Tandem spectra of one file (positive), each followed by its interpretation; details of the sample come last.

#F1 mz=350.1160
106.0654 = 1000 "C7H8N+", 114.0364 = 396 "C5H8NS+", 118.0645 = 251 "C8H8N+", 162.0397 = 218, 114.0018 = 201, 160.0447 = 200, 146.0594 = 141 "C9H8NO+", 119.0491 = 97 "C8H7O+", 107.0673 = 95, 147.0279 = 87, 121.0110 = 80 "C7H5S+", 130.0646 = 75 "C9H8N+", 174.0576 = 69 "C7H12NO2S+", 135.0284 = 68, 259.0894 = 68, 137.0434 = 66, 165.0652 = 66 "C8H9N2O2+", 218.0302 = 64, 132.0432 = 63, 164.0529 = 59 "C9H10NS+", 159.0665 = 59, 91.0536 = 57 "C7H7+"
What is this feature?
Formula C16H19N3O4S, ion [M+H]+. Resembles Ampicillin (c1ccccc1C(N)C(=O)NC1C(=O)N2C1SC(C)(C)C2C(=O)O) but not peak for peak; possibly an isomer. RT = 3.1 min

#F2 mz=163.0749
105.0335 = 1000 "C7H5O+ (loss of C3H6O)", 77.0376 = 311 "C6H5+ (loss of C4H6O2)", 106.0352 = 167, 96.0801 = 78, 77.0533 = 77, 107.0385 = 58, 78.0401 = 45
Best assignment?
The ion is C10H11O2+. RT = 4.8 min.
Candidates, with the chance of each: Allyl benzoate, C=CCOC(=O)c1ccccc1 as [M+H]+, p=23% | Benzoylacetone, CC(=O)CC(=O)c1ccccc1 as [M+H]+, p=11% | 3-hydroxypropyl benzoate, O=C(OCCCO)c1ccccc1 as [M+H-H2O]+, p=6% | other, p=60%

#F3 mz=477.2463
163.0750 = 1000 "C10H11O2+", 105.0332 = 283 "C7H5O+", 239.1272 = 147 "C13H19O4+", 164.0784 = 104, 117.0911 = 61 "C6H13O2+"
Best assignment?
The ion is C26H37O8+. RT = 4.9 min.
Candidates for C13H18O4 [2M+H]+, with the chance of each: 1-(2-hydroxypropoxy)propan-2-yl benzoate, CC(O)COCC(C)OC(=O)c1ccccc1, p=30% | 3-(3-hydroxypropoxy)propyl benzoate, O=C(OCCCOCCCO)c1ccccc1, p=12% | 1-(1-hydroxypropan-2-yloxy)propan-2-yl benzoate, CC(CO)OCC(C)OC(=O)c1ccccc1, p=8% | 2-(2-hydroxypropoxy)propyl benzoate, CC(O)COC(C)COC(=O)c1ccccc1, p=7% | other, p=43%

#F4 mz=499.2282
261.1087 = 1000 "C13H18NaO4+", 262.1101 = 170, 259.0939 = 163 "C13H16NaO4+"
Best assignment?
The ion is C26H36NaO8+. RT = 5.0 min

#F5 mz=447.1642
149.0593 = 1000 "C9H9O2+", 105.0324 = 455 "C7H5O+", 149.0232 = 412 "C8H5O3+", 193.0828 = 100, 327.1369 = 83, 150.0300 = 80, 150.0640 = 78, 229.0692 = 77 "C10H13O6+", 207.0586 = 61, 183.0336 = 51, 241.1293 = 50, 129.0531 = 49, 140.0727 = 49, 252.0579 = 48, 361.0951 = 44, 394.3072 = 41, 261.1087 = 40, 332.6883 = 40, 335.1964 = 38, 286.1823 = 37, 218.0992 = 36, 293.1698 = 36
What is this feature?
The ion is C23H27O9+. Another ion of the same compound would help confirm this. RT = 5.5 min

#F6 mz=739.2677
381.1306 = 1000, 737.5007 = 225, 382.1300 = 217 "C27H19NaO+•", 737.2483 = 56, 383.1348 = 42
Annotation?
The ion is C40H44NaO12+. RT = 6.2 min

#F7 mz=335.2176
149.0596 = 1000 "C9H9O2+", 105.0330 = 820 "C7H5O+", 150.0624 = 716, 106.0360 = 361, 215.0231 = 210, 151.0647 = 88, 197.0134 = 69, 178.9906 = 56, 301.1535 = 53, 193.0219 = 47, 248.0824 = 47, 121.0689 = 45, 105.0697 = 44 "C8H9+", 185.0482 = 44, 160.9983 = 43, 202.0880 = 41, 277.1656 = 41, 217.0206 = 40, 312.1920 = 40, 205.0137 = 39, 238.0362 = 39, 333.1488 = 39
Annotation?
The ion is C18H32NaO4+. Another ion of the same compound would help confirm this. RT = 6.3 min

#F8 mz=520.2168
149.0591 = 1000 "C9H9O2+", 105.0344 = 146, 150.0618 = 108, 337.1266 = 55 "C17H21O7+", 193.0845 = 54 "C11H13O3+", 99.0441 = 31
Best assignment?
Ion C26H34NO10+, likely [M+NH4]+ of C26H30O10; structure open. Likely class: Benzene and substituted derivatives. RT = 6.5 min.
Candidates for C26H30O10 [M+NH4]+, with the chance of each: O=C(CCC(=O)OCCOCCOC(=O)c1ccccc1)OCCOCCOC(=O)c1ccccc1 (in silico), p=23% | other, p=77%

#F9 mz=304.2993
91.0539 = 1000 "C7H7+", 212.2364 = 456 "C14H30N+ (loss of C7H8)", 304.2985 = 124 "C21H38N+ (precursor)", 105.0399 = 100, 179.0014 = 98, 159.1182 = 87, 203.0977 = 83, 91.1025 = 81, 149.0937 = 79, 211.1584 = 78, 107.0850 = 77 "C8H11+", 123.1139 = 77, 193.0676 = 74, 242.1282 = 68, 178.1207 = 67, 187.0661 = 65, 206.0081 = 65, 247.0848 = 65, 218.0623 = 64, 180.0979 = 62, 97.0667 = 56, 241.1088 = 54
Best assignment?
The ion is C21H38N+. RT = 6.7 min

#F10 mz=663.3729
365.1339 = 1000, 663.3707 = 469 "C40H50F3N2O3+ (precursor)", 366.1357 = 351, 383.1320 = 202, 163.0761 = 196 "C7H12FO3+", 645.3616 = 195 "C40H48F3N2O2+ (loss of H2O)", 646.3671 = 151, 661.4456 = 135, 339.2345 = 132, 661.3970 = 115, 384.1299 = 95, 647.3588 = 89, 367.1400 = 83, 105.0326 = 68 "C7H5O+", 523.3264 = 63 "C33H42F3N2+", 385.1259 = 50, 303.0685 = 46, 357.2471 = 46, 261.2254 = 44, 541.3392 = 42, 542.3344 = 40, 319.2341 = 39
What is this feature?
C40H50F3N2O3+ fits the precursor and fragments; [M+H]+ of C40H49F3N2O3. Structure not assigned. RT = 7.2 min

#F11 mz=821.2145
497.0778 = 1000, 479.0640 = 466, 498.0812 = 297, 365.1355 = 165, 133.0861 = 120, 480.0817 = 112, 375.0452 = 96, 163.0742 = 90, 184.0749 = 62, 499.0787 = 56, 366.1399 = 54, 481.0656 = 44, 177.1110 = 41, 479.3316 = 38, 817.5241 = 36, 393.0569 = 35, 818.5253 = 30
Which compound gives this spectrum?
Not annotated. RT = 7.2 min

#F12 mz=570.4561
133.0862 = 1000 "C6H13O3+", 177.1117 = 594 "C8H17O4+", 553.4286 = 446 "C29H61O9+ (loss of NH3)", 89.0597 = 424 "C4H9O2+", 371.2256 = 343 "C16H35O9+", 554.4303 = 150, 221.1348 = 130, 315.2867 = 122, 117.0904 = 115 "C6H13O2+", 141.1641 = 79 "C10H21+", 283.1719 = 77, 239.1462 = 74, 372.2284 = 72, 271.2634 = 72 "C17H35O2+", 183.2121 = 70, 265.1654 = 67, 327.1986 = 67 "C14H31O8+", 178.1133 = 64, 113.1304 = 63, 195.1213 = 61 "C8H19O5+", 111.1181 = 61, 134.0903 = 61
Best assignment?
Ion C29H64NO9+, likely [M+NH4]+ of C29H60O9; structure open. RT = 7.6 min.
Candidates for C29H60O9 [M+NH4]+, with the chance of each: CCCCCCCCCCCCCOCCOCCOCCOCCOCCOCCOCCOCCO, p=33% | CC(C)CCCCCCCCCCOCCOCCOCCOCCOCCOCCOCCOCCO, p=7% | other, p=60%

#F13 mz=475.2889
187.0233 = 1000 "C7H7O6+", 141.0182 = 934 "C6H5O4+", 169.0135 = 619 "C7H5O5+", 159.0279 = 538 "C6H7O5+", 123.0065 = 427, 215.0184 = 252 "C8H7O7+", 197.0086 = 220, 170.0158 = 75, 188.0229 = 60, 225.0762 = 58 "C11H13O5+", 124.0097 = 52, 271.0801 = 49, 142.0180 = 49, 151.0057 = 47, 125.0293 = 45, 197.0812 = 45 "C10H13O4+", 143.0339 = 40 "C6H7O4+", 233.0287 = 39, 125.0173 = 37, 159.0689 = 36, 113.0278 = 35, 473.3268 = 34
Annotation?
Ion C24H43O9+, likely [M+H]+ of C24H42O9; structure open. RT = 8.0 min.
Candidates for C24H42O9 [M+H]+, with the chance of each: CCCCOC(=O)CC(C(=O)OCCCC)C(C(=O)OCCCC)C(O)C(=O)OCCCC (in silico), p=12% | other, p=88%

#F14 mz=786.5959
184.0726 = 1000 "C5H15NO4P+", 497.2750 = 137, 786.5989 = 102 "C44H85NO8P+ (precursor)", 355.2810 = 87, 445.2321 = 64 "C22H38O7P+", 407.1794 = 62, 784.4727 = 41, 185.0716 = 41, 498.2703 = 38, 356.2840 = 38
Best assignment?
PC 36:2, C44H84NO8P, [M+H]+; phosphatidylcholine by its class-specific fragments. RT = 8.1 min

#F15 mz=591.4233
411.3612 = 1000 "C29H47O+", 412.3652 = 347, 589.4288 = 192, 413.3657 = 60, 393.3475 = 54
Identity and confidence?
Ion C35H59O7+, likely [M+H]+ of C35H58O7; structure open. RT = 8.3 min.
Candidates for C35H58O7 [M+H]+, with the chance of each: CCC(CCC(C)C1CCC2C3C(=O)C=C4CC(OC5OC(CO)C(O)C(O)C5O)CCC4(C)C3CCC12C)C(C)C, p=47% | other, p=53%

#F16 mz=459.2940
199.0227 = 1000 "C8H7O6+", 127.0389 = 293 "C6H7O3+", 153.0207 = 211, 171.0272 = 193, 217.0328 = 159 "C8H9O7+", 109.0274 = 156 "C6H5O2+", 457.3467 = 139, 181.0134 = 118 "C8H5O5+", 200.0255 = 102, 81.0358 = 81, 139.0012 = 76, 125.0206 = 49, 126.0285 = 43, 135.1180 = 39, 97.0283 = 35, 149.1316 = 34, 211.1465 = 34, 421.3481 = 32, 157.0073 = 32, 147.1138 = 31, 107.0834 = 31, 362.2957 = 30
Best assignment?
Ion C24H43O8+, likely [M+H]+ of C24H42O8; structure open. RT = 8.6 min.
Candidates for C24H42O8 [M+H]+, with the chance of each: tetrabutyl butane-1,2,3,4-tetracarboxylate, CCCCOC(=O)CC(C(=O)OCCCC)C(CC(=O)OCCCC)C(=O)OCCCC, p=9% | tetrakis(2-methylpropyl) butane-1,2,3,4-tetracarboxylate, CC(C)COC(=O)CC(C(=O)OCC(C)C)C(CC(=O)OCC(C)C)C(=O)OCC(C)C, p=4% | other, p=87%

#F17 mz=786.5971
184.0724 = 1000 "C5H15NO4P+", 309.2777 = 584 "C20H37O2+", 310.2838 = 145, 786.6000 = 93 "C44H85NO8P+ (precursor)", 185.0765 = 65, 551.3189 = 61, 784.5784 = 45, 767.5448 = 43, 335.2911 = 33
What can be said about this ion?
Fragments are those of a phosphatidylcholine. Mass fits PC 36:2, C44H84NO8P, as [M+H]+. Sum composition; the individual chains are not resolved. RT = 8.8 min

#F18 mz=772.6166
184.0724 = 1000 "C5H15NO4P+", 185.0745 = 106, 772.6236 = 56 "C44H87NO7P+ (precursor)", 770.6038 = 39, 95.0826 = 32
Identity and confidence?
Lipid: PC O-36:2 (C44H86NO7P, [M+H]+). RT = 8.8 min

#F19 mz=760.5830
184.0730 = 1000 "C5H15NO4P+", 758.0197 = 747, 757.5156 = 731, 758.5176 = 420, 759.0213 = 126, 185.0757 = 87, 745.5351 = 51, 756.5522 = 32
Best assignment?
PC 34:1, C42H82NO8P, [M+H]+; phosphatidylcholine by its class-specific fragments. RT = 9.6 min

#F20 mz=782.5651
146.9809 = 1000 "C2H5NaO4P+", 184.0713 = 963, 599.4990 = 678, 723.4879 = 479 "C39H73NaO8P+ (loss of C3H9N)", 782.5735 = 446 "C42H82NNaO8P+ (precursor)", 600.4987 = 389, 724.5045 = 334, 779.4571 = 296, 577.5200 = 285, 780.5590 = 165, 177.1123 = 162, 780.4614 = 131, 365.1296 = 114, 779.5741 = 104, 211.0579 = 97 "C8H12NaO5+", 725.5016 = 96, 164.9936 = 90, 164.0818 = 88, 197.1497 = 86 "C10H22NaO2+", 254.1452 = 82, 578.5184 = 75, 341.2978 = 73
Identity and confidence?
The ion is C42H82NNaO8P+. RT = 9.6 min

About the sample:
Acquired on: maXis
Study design: Swab samples from pediatric cystic fibrosis patients were profiled by LC-MS/MS for metabolomics.
Run type: blank
Method: maXis LC-MS/MS
Data set: Pediatric CF samples
MassIVE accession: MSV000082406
